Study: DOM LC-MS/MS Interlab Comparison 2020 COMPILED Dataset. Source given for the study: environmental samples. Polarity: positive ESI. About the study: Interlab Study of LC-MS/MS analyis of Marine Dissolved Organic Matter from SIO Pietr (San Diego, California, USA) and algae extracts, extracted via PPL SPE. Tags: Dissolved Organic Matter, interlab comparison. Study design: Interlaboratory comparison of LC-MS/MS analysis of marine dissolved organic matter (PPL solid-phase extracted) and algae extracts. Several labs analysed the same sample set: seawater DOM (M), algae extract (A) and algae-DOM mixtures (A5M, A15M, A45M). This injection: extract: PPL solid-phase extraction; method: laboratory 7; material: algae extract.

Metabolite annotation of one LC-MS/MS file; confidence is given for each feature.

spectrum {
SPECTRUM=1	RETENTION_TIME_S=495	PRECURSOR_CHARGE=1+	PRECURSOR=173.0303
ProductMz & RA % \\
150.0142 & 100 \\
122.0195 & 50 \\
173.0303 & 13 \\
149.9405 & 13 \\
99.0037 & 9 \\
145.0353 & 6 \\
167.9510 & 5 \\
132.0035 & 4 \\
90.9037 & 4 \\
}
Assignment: Not annotated.

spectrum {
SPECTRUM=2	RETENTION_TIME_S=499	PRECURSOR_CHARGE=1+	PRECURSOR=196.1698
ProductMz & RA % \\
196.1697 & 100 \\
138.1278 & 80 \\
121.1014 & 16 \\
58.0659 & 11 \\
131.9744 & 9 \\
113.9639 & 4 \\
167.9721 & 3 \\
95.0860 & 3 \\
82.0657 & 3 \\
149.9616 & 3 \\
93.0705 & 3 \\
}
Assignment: Ion formula C12H22NO+; adduct and structure open.
Assigned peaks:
58.0659: C3H8N+
121.1014: C9H13+ (loss of C3H9NO)
138.1278: C9H16N+ (loss of C3H6O)
196.1697: C12H22NO+ (precursor)

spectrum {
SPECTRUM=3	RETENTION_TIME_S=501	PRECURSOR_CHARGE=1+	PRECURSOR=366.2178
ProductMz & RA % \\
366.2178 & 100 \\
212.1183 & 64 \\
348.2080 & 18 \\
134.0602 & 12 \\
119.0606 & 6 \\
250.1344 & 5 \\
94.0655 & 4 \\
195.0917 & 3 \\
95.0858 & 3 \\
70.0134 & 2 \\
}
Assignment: C22H28N3O2+; most likely C22H27N3O2 as [M+H]+. No structure assigned. Likely class: Benzene and substituted derivatives.
Assigned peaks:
94.0655: C6H8N+
95.0858: C7H11+
119.0606: C7H7N2+
134.0602: C8H8NO+
195.0917: C13H11N2+
212.1183: C13H14N3+
250.1344: C16H16N3+
348.2080: C22H26N3O+ (loss of H2O)
366.2178: C22H28N3O2+ (precursor)

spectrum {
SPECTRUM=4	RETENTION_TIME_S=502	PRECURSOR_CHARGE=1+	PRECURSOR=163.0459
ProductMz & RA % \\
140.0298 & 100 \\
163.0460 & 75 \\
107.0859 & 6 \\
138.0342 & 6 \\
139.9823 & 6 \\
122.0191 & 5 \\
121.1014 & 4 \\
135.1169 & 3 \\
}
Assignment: No annotation.

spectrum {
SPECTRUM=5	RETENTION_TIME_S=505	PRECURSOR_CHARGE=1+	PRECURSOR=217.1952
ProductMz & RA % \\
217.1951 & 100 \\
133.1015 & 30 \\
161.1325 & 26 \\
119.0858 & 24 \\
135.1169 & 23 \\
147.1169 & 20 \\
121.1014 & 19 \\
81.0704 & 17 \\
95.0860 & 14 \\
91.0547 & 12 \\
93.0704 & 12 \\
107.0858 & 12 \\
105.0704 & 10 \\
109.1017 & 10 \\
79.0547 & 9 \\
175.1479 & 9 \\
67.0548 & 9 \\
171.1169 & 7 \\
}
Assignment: Ion formula C16H25+; adduct and structure open.
Assigned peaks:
67.0548: C5H7+
79.0547: C6H7+
81.0704: C6H9+
91.0547: C7H7+
93.0704: C7H9+
95.0860: C7H11+
105.0704: C8H9+
107.0858: C8H11+
109.1017: C8H13+
119.0858: C9H11+ (loss of C7H14)
121.1014: C9H13+ (loss of C7H12)
133.1015: C10H13+ (loss of C6H12)
135.1169: C10H15+ (loss of C6H10)
147.1169: C11H15+ (loss of C5H10)
161.1325: C12H17+ (loss of C4H8)
175.1479: C13H19+ (loss of C3H6)
217.1951: C16H25+ (precursor)

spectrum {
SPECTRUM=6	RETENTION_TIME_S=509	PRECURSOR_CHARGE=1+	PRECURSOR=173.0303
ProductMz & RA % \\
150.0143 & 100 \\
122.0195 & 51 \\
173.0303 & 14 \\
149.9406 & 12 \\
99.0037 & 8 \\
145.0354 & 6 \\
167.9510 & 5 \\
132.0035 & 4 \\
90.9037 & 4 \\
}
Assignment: Not annotated.

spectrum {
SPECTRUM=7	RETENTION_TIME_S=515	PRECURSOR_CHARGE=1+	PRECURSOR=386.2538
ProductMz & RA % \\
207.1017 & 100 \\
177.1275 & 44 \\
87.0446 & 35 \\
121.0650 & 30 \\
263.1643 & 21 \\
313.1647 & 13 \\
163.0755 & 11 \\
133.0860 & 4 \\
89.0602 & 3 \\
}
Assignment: Ion formula C20H36NO6+; adduct and structure open. Likely class: Benzene and substituted derivatives.
Assigned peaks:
87.0446: C4H7O2+
121.0650: C8H9O+
163.0755: C10H11O2+
177.1275: C12H17O+
207.1017: C12H15O3+
313.1647: C16H25O6+ (loss of C4H11N)

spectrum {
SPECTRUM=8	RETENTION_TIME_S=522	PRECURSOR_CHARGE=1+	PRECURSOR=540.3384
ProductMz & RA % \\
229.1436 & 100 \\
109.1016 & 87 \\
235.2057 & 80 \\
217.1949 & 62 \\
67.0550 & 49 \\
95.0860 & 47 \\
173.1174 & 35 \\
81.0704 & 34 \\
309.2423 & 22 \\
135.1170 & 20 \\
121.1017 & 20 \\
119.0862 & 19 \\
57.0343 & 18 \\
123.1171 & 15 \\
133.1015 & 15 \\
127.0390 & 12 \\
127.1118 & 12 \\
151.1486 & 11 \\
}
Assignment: Ion formula C25H50NO11+; adduct and structure open. This ion alone may not settle the call.
Assigned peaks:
57.0343: C3H5O+
67.0550: C5H7+
81.0704: C6H9+
95.0860: C7H11+
109.1016: C8H13+
119.0862: C9H11+
121.1017: C9H13+
123.1171: C9H15+
127.0390: C6H7O3+
127.1118: C8H15O+
133.1015: C10H13+
135.1170: C10H15+
151.1486: C11H19+
173.1174: C9H17O3+
217.1949: C16H25+
229.1436: C12H21O4+
235.2057: C16H27O+
